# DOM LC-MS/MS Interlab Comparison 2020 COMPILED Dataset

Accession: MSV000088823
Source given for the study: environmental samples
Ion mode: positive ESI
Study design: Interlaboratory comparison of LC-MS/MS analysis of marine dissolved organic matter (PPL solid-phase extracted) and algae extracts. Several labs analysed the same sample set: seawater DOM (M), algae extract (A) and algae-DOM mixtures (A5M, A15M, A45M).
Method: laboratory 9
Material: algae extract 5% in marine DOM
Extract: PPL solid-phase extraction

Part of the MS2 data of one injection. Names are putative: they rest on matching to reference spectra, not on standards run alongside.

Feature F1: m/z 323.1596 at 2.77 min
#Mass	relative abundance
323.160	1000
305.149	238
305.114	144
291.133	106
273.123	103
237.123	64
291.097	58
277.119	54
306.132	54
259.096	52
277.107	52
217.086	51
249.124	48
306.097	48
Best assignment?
Ion formula C16H23N2O5+; adduct and structure open. Confidence 0.99.
Fragment ions: 217.086: C13H13O3+ | 237.123: C12H17N2O3+ (loss of C4H6O2) | 249.124: C13H17N2O3+ (loss of C3H6O2) | 259.096: C15H15O4+ (loss of CH8N2O) | 273.123: C15H17N2O3+ (loss of CH6O2) | 277.107: C15H17O5+ (loss of CH6N2) | 277.119: C14H17N2O4+ (loss of C2H6O) | 305.149: C16H21N2O4+ (loss of H2O) | 323.160: C16H23N2O5+ (precursor)

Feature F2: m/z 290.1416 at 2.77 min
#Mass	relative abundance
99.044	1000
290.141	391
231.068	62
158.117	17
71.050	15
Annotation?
Ion formula C13H24NO4S+; adduct and structure open. Confidence 0.95.
Fragment ions: 99.044: C5H7O2+ | 231.068: C10H15O4S+ (loss of C3H9N) | 290.141: C13H24NO4S+ (precursor)

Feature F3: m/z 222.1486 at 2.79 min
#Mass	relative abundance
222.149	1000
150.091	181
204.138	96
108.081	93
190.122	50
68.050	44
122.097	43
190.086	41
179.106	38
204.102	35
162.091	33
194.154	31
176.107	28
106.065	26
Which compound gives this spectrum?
Ion formula C13H20NO2+; adduct and structure open. Confidence 1.00.
Fragment ions: 68.050: C4H6N+ | 106.065: C7H8N+ | 108.081: C7H10N+ | 122.097: C8H12N+ | 150.091: C9H12NO+ (loss of C4H8O) | 162.091: C10H12NO+ (loss of C3H8O) | 176.107: C11H14NO+ (loss of C2H6O) | 179.106: C11H15O2+ (loss of C2H5N) | 190.122: C12H16NO+ (loss of CH4O) | 194.154: C12H20NO+ (loss of CO) | 204.138: C13H18NO+ (loss of H2O) | 222.149: C13H20NO2+ (precursor)

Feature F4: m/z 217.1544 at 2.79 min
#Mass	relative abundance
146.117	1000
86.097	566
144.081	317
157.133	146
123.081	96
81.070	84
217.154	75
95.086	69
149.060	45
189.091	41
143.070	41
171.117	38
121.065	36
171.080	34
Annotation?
C10H21N2O3+; most likely C10H20N2O3 as [M+H]+. No structure assigned. Class: Carboxylic acids and derivatives. Confidence 0.93.
Fragment ions: 81.070: C6H9+ | 86.097: C5H12N+ | 95.086: C7H11+ | 123.081: C8H11O+ (loss of C2H10N2O2) | 143.070: C7H11O3+ (loss of C3H10N2) | 146.117: C7H16NO2+ (loss of C3H5NO) | 157.133: C8H17N2O+ (loss of C2H4O2) | 217.154: C10H21N2O3+ (precursor)

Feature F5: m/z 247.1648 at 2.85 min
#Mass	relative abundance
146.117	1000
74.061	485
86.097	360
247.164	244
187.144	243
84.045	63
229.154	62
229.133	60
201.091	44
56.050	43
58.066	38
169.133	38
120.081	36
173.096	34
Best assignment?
C11H23N2O4+; most likely C11H22N2O4 as [M+H]+. No structure assigned. Class: Carboxylic acids and derivatives. Confidence 0.97.
Fragment ions: 56.050: C3H6N+ | 74.061: C3H8NO+ | 84.045: C4H6NO+ | 86.097: C5H12N+ | 146.117: C7H16NO2+ | 187.144: C9H19N2O2+ (loss of C2H4O2) | 229.154: C11H21N2O3+ (loss of H2O) | 247.164: C11H23N2O4+ (precursor)
Candidates for C11H22N2O4 [M+H]+, with the chance of each: COC(=O)C(CC(C)C)NC(=O)C(N)C(C)O (in silico): 0.10 | CCC(C)C(NC(=O)C(N)C(C)O)C(=O)OC (in silico): 0.03 | none of these: 0.87

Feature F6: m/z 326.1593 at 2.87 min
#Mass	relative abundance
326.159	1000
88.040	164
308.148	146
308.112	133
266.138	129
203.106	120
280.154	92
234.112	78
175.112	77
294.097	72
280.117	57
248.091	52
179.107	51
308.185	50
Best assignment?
Ion formula C16H24NO6+; adduct and structure open. Confidence 0.91.
Fragment ions: 88.040: C3H6NO2+ | 175.112: C12H15O+ | 179.107: C11H15O2+ | 203.106: C13H15O2+ | 234.112: C13H16NO3+ (loss of C3H8O3) | 248.091: C13H14NO4+ (loss of C3H10O2) | 326.159: C16H24NO6+ (precursor)

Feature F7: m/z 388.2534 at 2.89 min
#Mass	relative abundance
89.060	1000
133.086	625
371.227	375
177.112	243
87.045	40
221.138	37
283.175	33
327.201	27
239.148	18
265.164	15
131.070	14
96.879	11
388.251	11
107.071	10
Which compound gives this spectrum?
C16H34O9, seen as [M+NH4]+; assigned to Octaethylene glycol, OCCOCCOCCOCCOCCOCCOCCOCCO. Class: Organooxygen compounds. Confidence 0.92.
Fragment ions: 87.045: C4H7O2+ | 89.060: C4H9O2+ | 133.086: C6H13O3+ | 177.112: C8H17O4+ | 388.251: C16H38NO9+ (precursor)
Candidates for C16H34O9 [M+NH4]+, with the chance of each: Octaethylene glycol, OCCOCCOCCOCCOCCOCCOCCOCCO: 0.92 | none of these: 0.08

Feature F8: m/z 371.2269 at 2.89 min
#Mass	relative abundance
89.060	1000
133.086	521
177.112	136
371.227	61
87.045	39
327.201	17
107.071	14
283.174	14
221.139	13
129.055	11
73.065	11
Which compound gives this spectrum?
C16H34O9, seen as [M+H]+; assigned to Octaethylene glycol, OCCOCCOCCOCCOCCOCCOCCOCCO. Class: Organooxygen compounds. Confidence 0.92.
Fragment ions: 89.060: C4H9O2+ | 133.086: C6H13O3+ | 177.112: C8H17O4+ | 371.227: C16H35O9+ (precursor)
Candidates for C16H34O9 [M+H]+, with the chance of each: Octaethylene glycol, OCCOCCOCCOCCOCCOCCOCCOCCO: 0.92 | none of these: 0.08

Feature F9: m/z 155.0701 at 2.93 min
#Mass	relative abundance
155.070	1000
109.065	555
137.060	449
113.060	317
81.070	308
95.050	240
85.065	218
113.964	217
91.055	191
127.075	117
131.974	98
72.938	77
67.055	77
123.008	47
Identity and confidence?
Ion formula C8H11O3+; adduct and structure open. Confidence 0.99.
Fragment ions: 67.055: C5H7+ (loss of C3H4O3) | 81.070: C6H9+ (loss of C2H2O3) | 85.065: C5H9O+ (loss of C3H2O2) | 91.055: C7H7+ (loss of CH2O2 + H2O) | 95.050: C6H7O+ (loss of C2H4O2) | 109.065: C7H9O+ (loss of CH2O2) | 113.060: C6H9O2+ (loss of C2H2O) | 127.075: C7H11O2+ (loss of CO) | 137.060: C8H9O2+ (loss of H2O) | 155.070: C8H11O3+ (precursor)

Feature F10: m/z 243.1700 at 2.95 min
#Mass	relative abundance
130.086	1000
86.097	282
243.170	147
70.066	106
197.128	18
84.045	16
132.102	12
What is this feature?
C12H23N2O3+; most likely C12H22N2O3 as [M+H]+. No structure assigned. Class: Carboxylic acids and derivatives. Confidence 0.98.
Fragment ions: 70.066: C4H8N+ | 86.097: C5H12N+ | 130.086: C6H12NO2+ | 243.170: C12H23N2O3+ (precursor)

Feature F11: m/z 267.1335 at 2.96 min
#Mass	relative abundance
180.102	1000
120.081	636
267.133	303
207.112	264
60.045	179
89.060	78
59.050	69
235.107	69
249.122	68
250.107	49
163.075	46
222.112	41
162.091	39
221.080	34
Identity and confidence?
C13H19N2O4+; most likely C13H18N2O4 as [M+H]+. No structure assigned. Class: Carboxylic acids and derivatives. Confidence 0.95.
Fragment ions: 59.050: C3H7O+ | 60.045: C2H6NO+ | 89.060: C4H9O2+ | 120.081: C8H10N+ | 163.075: C10H11O2+ | 180.102: C10H14NO2+ (loss of C3H5NO2) | 207.112: C11H15N2O2+ (loss of C2H4O2) | 222.112: C12H16NO3+ (loss of CH3NO) | 267.133: C13H19N2O4+ (precursor)
Candidates for C13H18N2O4 [M+H]+, with the chance of each: COC(=O)C(Cc1ccccc1)NC(=O)C(N)CO (in silico): 0.19 | COC(=O)C(Cc1ccccc1)NC(=O)C(O)CN: 0.04 | none of these: 0.77

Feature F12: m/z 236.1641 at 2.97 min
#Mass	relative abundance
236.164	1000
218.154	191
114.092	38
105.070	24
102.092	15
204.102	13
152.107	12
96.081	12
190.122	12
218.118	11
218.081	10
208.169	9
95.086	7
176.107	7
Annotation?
Ion formula C14H22NO2+; adduct and structure open. Confidence 1.00.
Fragment ions: 96.081: C6H10N+ | 102.092: C5H12NO+ | 105.070: C8H9+ | 114.092: C6H12NO+ | 152.107: C9H14NO+ (loss of C5H8O) | 190.122: C12H16NO+ (loss of C2H6O) | 208.169: C13H22NO+ (loss of CO) | 218.154: C14H20NO+ (loss of H2O) | 236.164: C14H22NO2+ (precursor)

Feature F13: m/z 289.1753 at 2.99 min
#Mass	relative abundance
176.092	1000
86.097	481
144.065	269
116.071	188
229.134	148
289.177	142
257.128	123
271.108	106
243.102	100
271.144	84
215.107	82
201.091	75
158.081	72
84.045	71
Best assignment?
C13H25N2O5+; most likely C13H24N2O5 as [M+H]+. No structure assigned. Class: Carboxylic acids and derivatives. Confidence 0.99.
Fragment ions: 84.045: C4H6NO+ | 86.097: C5H12N+ | 116.071: C5H10NO2+ | 144.065: C6H10NO3+ | 158.081: C7H12NO3+ | 176.092: C7H14NO4+ | 289.177: C13H25N2O5+ (precursor)

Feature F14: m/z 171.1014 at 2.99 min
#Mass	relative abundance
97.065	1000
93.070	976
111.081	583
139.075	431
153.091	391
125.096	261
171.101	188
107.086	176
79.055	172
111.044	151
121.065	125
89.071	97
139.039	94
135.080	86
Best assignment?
C9H15O3+; most likely C9H14O3 as [M+H]+. No structure assigned. Confidence 0.80.
Fragment ions: 79.055: C6H7+ (loss of C3H8O3) | 93.070: C7H9+ (loss of C2H6O3) | 97.065: C6H9O+ (loss of C3H6O2) | 107.086: C8H11+ (loss of CH2O2 + H2O) | 111.044: C6H7O2+ (loss of C3H8O) | 111.081: C7H11O+ (loss of C2H4O2) | 121.065: C8H9O+ (loss of CH6O2) | 125.096: C8H13O+ (loss of CH2O2) | 135.080: C9H11O+ (loss of 2 H2O) | 139.075: C8H11O2+ (loss of CH4O) | 153.091: C9H13O2+ (loss of H2O) | 171.101: C9H15O3+ (precursor)

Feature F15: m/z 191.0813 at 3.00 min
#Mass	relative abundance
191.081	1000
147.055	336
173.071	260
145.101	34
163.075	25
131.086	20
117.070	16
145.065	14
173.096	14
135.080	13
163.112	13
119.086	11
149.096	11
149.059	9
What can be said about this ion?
Ion formula C10H11N2O2+; adduct and structure open. Confidence 1.00.
Fragment ions: 117.070: C9H9+ (loss of CH2N2O2) | 147.055: C8H7N2O+ (loss of C2H4O) | 173.071: C10H9N2O+ (loss of H2O) | 191.081: C10H11N2O2+ (precursor)

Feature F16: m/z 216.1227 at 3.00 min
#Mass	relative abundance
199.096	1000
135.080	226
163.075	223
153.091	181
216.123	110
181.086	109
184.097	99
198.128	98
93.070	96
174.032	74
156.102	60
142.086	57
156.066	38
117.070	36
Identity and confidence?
C10H18NO4+; most likely C10H14O4 as [M+NH4]+. No structure assigned. Confidence 0.92.
Fragment ions: 93.070: C7H9+ | 135.080: C9H11O+ (loss of CH7NO3) | 153.091: C9H13O2+ (loss of CH5NO2) | 156.102: C8H14NO2+ (loss of C2H4O2) | 163.075: C10H11O2+ (loss of 2 H2O + NH3) | 181.086: C10H13O3+ (loss of H2O + NH3) | 184.097: C9H14NO3+ (loss of CH4O) | 199.096: C10H15O4+ (loss of NH3) | 216.123: C10H18NO4+ (precursor)
Candidates for C10H14O4 [M+NH4]+, with the chance of each: 5-[2-(5-oxooxolan-2-yl)ethyl]oxolan-2-one, O=C1CCC(CCC2CCC(=O)O2)O1: 0.05 | 5-methyl-5-[(5-oxooxolan-2-yl)methyl]oxolan-2-one, CC1(CC2CCC(=O)O2)CCC(=O)O1: 0.05 | none of these: 0.90

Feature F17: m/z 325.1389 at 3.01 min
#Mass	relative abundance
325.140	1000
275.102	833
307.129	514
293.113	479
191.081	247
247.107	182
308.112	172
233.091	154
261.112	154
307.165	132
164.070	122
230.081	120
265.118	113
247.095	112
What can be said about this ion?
Ion formula C15H21N2O6+; adduct and structure open. Confidence 1.00.
Fragment ions: 164.070: C9H10NO2+ | 230.081: C13H12NO3+ (loss of C2H9NO3) | 265.118: C13H17N2O4+ (loss of C2H4O2) | 275.102: C14H15N2O4+ (loss of CH6O2) | 307.129: C15H19N2O5+ (loss of H2O) | 325.140: C15H21N2O6+ (precursor)

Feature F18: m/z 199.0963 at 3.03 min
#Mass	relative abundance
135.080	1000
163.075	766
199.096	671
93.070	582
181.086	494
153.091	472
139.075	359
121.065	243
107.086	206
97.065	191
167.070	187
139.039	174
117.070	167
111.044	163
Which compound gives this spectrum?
Unknown.

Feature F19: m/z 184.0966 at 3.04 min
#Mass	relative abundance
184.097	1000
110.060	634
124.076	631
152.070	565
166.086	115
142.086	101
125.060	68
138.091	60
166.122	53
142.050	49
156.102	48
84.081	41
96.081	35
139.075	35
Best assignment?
C9H14NO3+; most likely C9H13NO3 as [M+H]+. No structure assigned. Confidence 0.80.
Fragment ions: 84.081: C5H10N+ | 96.081: C6H10N+ (loss of C3H4O3) | 110.060: C6H8NO+ (loss of C3H6O2) | 124.076: C7H10NO+ (loss of C2H4O2) | 125.060: C7H9O2+ (loss of C2H5NO) | 138.091: C8H12NO+ (loss of CH2O2) | 139.075: C8H11O2+ (loss of CH3NO) | 142.050: C6H8NO3+ (loss of C3H6) | 142.086: C7H12NO2+ (loss of C2H2O) | 152.070: C8H10NO2+ (loss of CH4O) | 156.102: C8H14NO2+ (loss of CO) | 166.086: C9H12NO2+ (loss of H2O) | 184.097: C9H14NO3+ (precursor)

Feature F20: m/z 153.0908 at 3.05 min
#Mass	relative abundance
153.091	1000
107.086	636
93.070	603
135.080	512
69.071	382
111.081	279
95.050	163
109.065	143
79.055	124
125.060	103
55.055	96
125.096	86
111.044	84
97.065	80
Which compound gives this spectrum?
Ion formula C9H13O2+; adduct and structure open. Confidence 1.00.
Fragment ions: 55.055: C4H7+ (loss of C5H6O2) | 69.071: C5H9+ (loss of C4H4O2) | 79.055: C6H7+ (loss of C3H6O2) | 93.070: C7H9+ (loss of C2H4O2) | 95.050: C6H7O+ (loss of C3H6O) | 97.065: C6H9O+ (loss of C3H4O) | 107.086: C8H11+ (loss of CH2O2) | 109.065: C7H9O+ (loss of C2H4O) | 111.044: C6H7O2+ (loss of C3H6) | 111.081: C7H11O+ (loss of C2H2O) | 125.060: C7H9O2+ (loss of C2H4) | 125.096: C8H13O+ (loss of CO) | 135.080: C9H11O+ (loss of H2O) | 153.091: C9H13O2+ (precursor)

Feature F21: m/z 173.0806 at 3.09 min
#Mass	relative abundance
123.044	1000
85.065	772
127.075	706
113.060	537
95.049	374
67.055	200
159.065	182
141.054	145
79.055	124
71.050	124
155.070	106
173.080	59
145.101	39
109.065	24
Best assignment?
Ion formula C8H13O4+; adduct and structure open. Confidence 1.00.
Fragment ions: 67.055: C5H7+ | 71.050: C4H7O+ | 79.055: C6H7+ (loss of C2H6O4) | 85.065: C5H9O+ (loss of C3H4O3) | 95.049: C6H7O+ (loss of C2H6O3) | 113.060: C6H9O2+ (loss of C2H4O2) | 123.044: C7H7O2+ (loss of CH6O2) | 127.075: C7H11O2+ (loss of CH2O2) | 141.054: C7H9O3+ (loss of CH4O) | 155.070: C8H11O3+ (loss of H2O) | 159.065: C7H11O4+ (loss of CH2) | 173.080: C8H13O4+ (precursor)

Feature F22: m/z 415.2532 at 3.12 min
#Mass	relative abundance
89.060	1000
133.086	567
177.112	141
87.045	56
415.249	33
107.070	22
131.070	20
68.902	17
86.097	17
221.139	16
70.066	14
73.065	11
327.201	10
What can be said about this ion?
Formula C18H38O10, ion [M+H]+. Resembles Nonaethylene glycol (OCCOCCOCCOCCOCCOCCOCCOCCOCCO) but not peak for peak; possibly an isomer. Class: Organic oxygen compounds > Organooxygen compounds.
Fragment ions: 87.045: C4H7O2+ | 89.060: C4H9O2+ | 107.070: C4H11O3+ | 131.070: C6H11O3+ | 133.086: C6H13O3+ | 177.112: C8H17O4+ | 221.139: C10H21O5+

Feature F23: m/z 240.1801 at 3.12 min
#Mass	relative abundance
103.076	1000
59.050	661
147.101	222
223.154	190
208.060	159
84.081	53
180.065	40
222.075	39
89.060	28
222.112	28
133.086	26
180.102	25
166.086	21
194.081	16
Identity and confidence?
C10H22O5, seen as [M+NH4]+; assigned to Tetraglyme, COCCOCCOCCOCCOC. Class: Organooxygen compounds. Confidence 0.91.
Fragment ions: 59.050: C3H7O+ | 103.076: C5H11O2+ | 147.101: C7H15O3+ (loss of C3H11NO2) | 223.154: C10H23O5+ (loss of NH3)
Candidates for C10H22O5 [M+NH4]+, with the chance of each: Tetraglyme, COCCOCCOCCOCCOC: 0.91 | none of these: 0.09

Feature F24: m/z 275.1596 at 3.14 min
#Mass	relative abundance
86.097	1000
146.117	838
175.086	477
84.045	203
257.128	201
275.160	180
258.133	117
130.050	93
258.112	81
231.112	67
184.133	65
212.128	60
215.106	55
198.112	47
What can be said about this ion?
C12H23N2O5+; most likely C12H22N2O5 as [M+H]+. No structure assigned. Class: Carboxylic acids and derivatives. Confidence 0.98.
Fragment ions: 84.045: C4H6NO+ | 86.097: C5H12N+ | 130.050: C5H8NO3+ | 146.117: C7H16NO2+ | 175.086: C10H11N2O+ | 184.133: C10H18NO2+ (loss of C2H5NO3) | 198.112: C10H16NO3+ (loss of C2H7NO2) | 212.128: C11H18NO3+ (loss of CH5NO2) | 275.160: C12H23N2O5+ (precursor)

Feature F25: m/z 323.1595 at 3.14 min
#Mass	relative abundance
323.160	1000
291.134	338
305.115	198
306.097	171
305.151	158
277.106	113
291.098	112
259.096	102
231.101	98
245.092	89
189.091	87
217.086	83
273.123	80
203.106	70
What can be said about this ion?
Ion formula C16H23N2O5+; adduct and structure open. Confidence 0.99.
Fragment ions: 189.091: C12H13O2+ | 203.106: C13H15O2+ | 217.086: C13H13O3+ | 231.101: C14H15O3+ (loss of C2H8N2O2) | 245.092: C13H13N2O3+ (loss of C3H10O2) | 291.134: C15H19N2O4+ (loss of CH4O) | 305.151: C16H21N2O4+ (loss of H2O) | 323.160: C16H23N2O5+ (precursor)

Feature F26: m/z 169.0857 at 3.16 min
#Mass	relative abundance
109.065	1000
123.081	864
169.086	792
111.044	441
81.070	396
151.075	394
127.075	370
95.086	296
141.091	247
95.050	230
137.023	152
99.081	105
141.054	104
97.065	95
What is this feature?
Ion formula C9H13O3+; adduct and structure open. Confidence 1.00.
Fragment ions: 81.070: C6H9+ (loss of C3H4O3) | 95.050: C6H7O+ (loss of C3H6O2) | 95.086: C7H11+ (loss of C2H2O3) | 97.065: C6H9O+ (loss of C3H4O2) | 99.081: C6H11O+ (loss of C3H2O2) | 109.065: C7H9O+ (loss of C2H4O2) | 111.044: C6H7O2+ (loss of C3H6O) | 123.081: C8H11O+ (loss of CH2O2) | 127.075: C7H11O2+ (loss of C2H2O) | 141.054: C7H9O3+ (loss of C2H4) | 141.091: C8H13O2+ (loss of CO) | 151.075: C9H11O2+ (loss of H2O) | 169.086: C9H13O3+ (precursor)
Candidates for C9H12O3 [M+H]+, with the chance of each: 3-methyl-2-(3-oxobutyl)-2H-furan-5-one, CC(=O)CCC1OC(=O)C=C1C: 0.18 | Epoxyoxophorone, CC1(C)CC(=O)C2OC2(C)C1=O: 0.04 | 2-(3-oxobutyl)cyclopentane-1,3-dione, CC(=O)CCC1C(=O)CCC1=O: 0.03 | CC(=O)CCC1=C(C)COC1=O (in silico): 0.03 | none of these: 0.72

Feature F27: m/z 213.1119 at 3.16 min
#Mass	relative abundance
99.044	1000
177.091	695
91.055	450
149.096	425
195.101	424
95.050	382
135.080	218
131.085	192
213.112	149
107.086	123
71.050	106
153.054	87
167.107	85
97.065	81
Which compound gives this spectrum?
C11H17O4+; most likely C11H16O4 as [M+H]+. No structure assigned. Confidence 0.84.
Fragment ions: 71.050: C4H7O+ | 91.055: C7H7+ | 95.050: C6H7O+ | 97.065: C6H9O+ | 99.044: C5H7O2+ | 107.086: C8H11+ | 131.085: C10H11+ (loss of CH6O4) | 135.080: C9H11O+ (loss of C2H6O3) | 149.096: C10H13O+ (loss of CH2O2 + H2O) | 153.054: C8H9O3+ (loss of C3H8O) | 167.107: C10H15O2+ (loss of CH2O2) | 177.091: C11H13O2+ (loss of 2 H2O) | 195.101: C11H15O3+ (loss of H2O) | 213.112: C11H17O4+ (precursor)
Candidates for C11H16O4 [M+H]+, with the chance of each: 1-(2-methyl-5-oxooxolan-2-yl)hexane-2,5-dione, CC(=O)CCC(=O)CC1(C)CCC(=O)O1: 0.25 | 4-[(2-methyl-5-oxooxolan-2-yl)methyl]pent-4-enoic acid, C=C(CCC(=O)O)CC1(C)CCC(=O)O1: 0.04 | none of these: 0.71

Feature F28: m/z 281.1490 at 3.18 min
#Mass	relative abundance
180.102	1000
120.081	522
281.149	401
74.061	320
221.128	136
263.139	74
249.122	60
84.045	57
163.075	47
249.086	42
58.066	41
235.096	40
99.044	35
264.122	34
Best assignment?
C14H21N2O4+; most likely C14H20N2O4 as [M+H]+. No structure assigned. Class: Carboxylic acids and derivatives. Confidence 0.97.
Fragment ions: 58.066: C3H8N+ | 74.061: C3H8NO+ | 84.045: C4H6NO+ | 120.081: C8H10N+ | 163.075: C10H11O2+ | 180.102: C10H14NO2+ | 221.128: C12H17N2O2+ (loss of C2H4O2) | 281.149: C14H21N2O4+ (precursor)
Candidates for C14H20N2O4 [M+H]+, with the chance of each: COC(=O)C(Cc1ccccc1)NC(=O)C(N)C(C)O (in silico): 0.21 | none of these: 0.79

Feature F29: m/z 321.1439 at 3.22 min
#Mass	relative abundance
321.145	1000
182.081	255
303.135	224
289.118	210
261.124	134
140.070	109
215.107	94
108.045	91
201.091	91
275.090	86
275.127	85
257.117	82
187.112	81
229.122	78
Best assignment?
Ion formula C16H21N2O5+; adduct and structure open. Confidence 0.99.
Fragment ions: 108.045: C6H6NO+ | 140.070: C7H10NO2+ | 182.081: C9H12NO3+ | 187.112: C13H15O+ | 201.091: C13H13O2+ | 215.107: C14H15O2+ | 229.122: C15H17O2+ (loss of CH4N2O3) | 261.124: C14H17N2O3+ (loss of C2H4O2) | 289.118: C15H17N2O4+ (loss of CH4O) | 303.135: C16H19N2O4+ (loss of H2O) | 321.145: C16H21N2O5+ (precursor)

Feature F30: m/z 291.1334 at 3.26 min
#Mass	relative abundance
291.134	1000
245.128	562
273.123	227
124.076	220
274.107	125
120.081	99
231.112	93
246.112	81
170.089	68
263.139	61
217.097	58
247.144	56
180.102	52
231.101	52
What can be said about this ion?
Ion formula C15H19N2O4+; adduct and structure open. Confidence 0.99.
Fragment ions: 120.081: C8H10N+ | 124.076: C7H10NO+ | 180.102: C10H14NO2+ | 217.097: C12H13N2O2+ (loss of C3H6O2) | 231.101: C14H15O3+ (loss of CH4N2O) | 231.112: C13H15N2O2+ (loss of C2H4O2) | 245.128: C14H17N2O2+ (loss of CH2O2) | 246.112: C14H16NO3+ (loss of CH3NO) | 263.139: C14H19N2O3+ (loss of CO) | 273.123: C15H17N2O3+ (loss of H2O) | 291.134: C15H19N2O4+ (precursor)
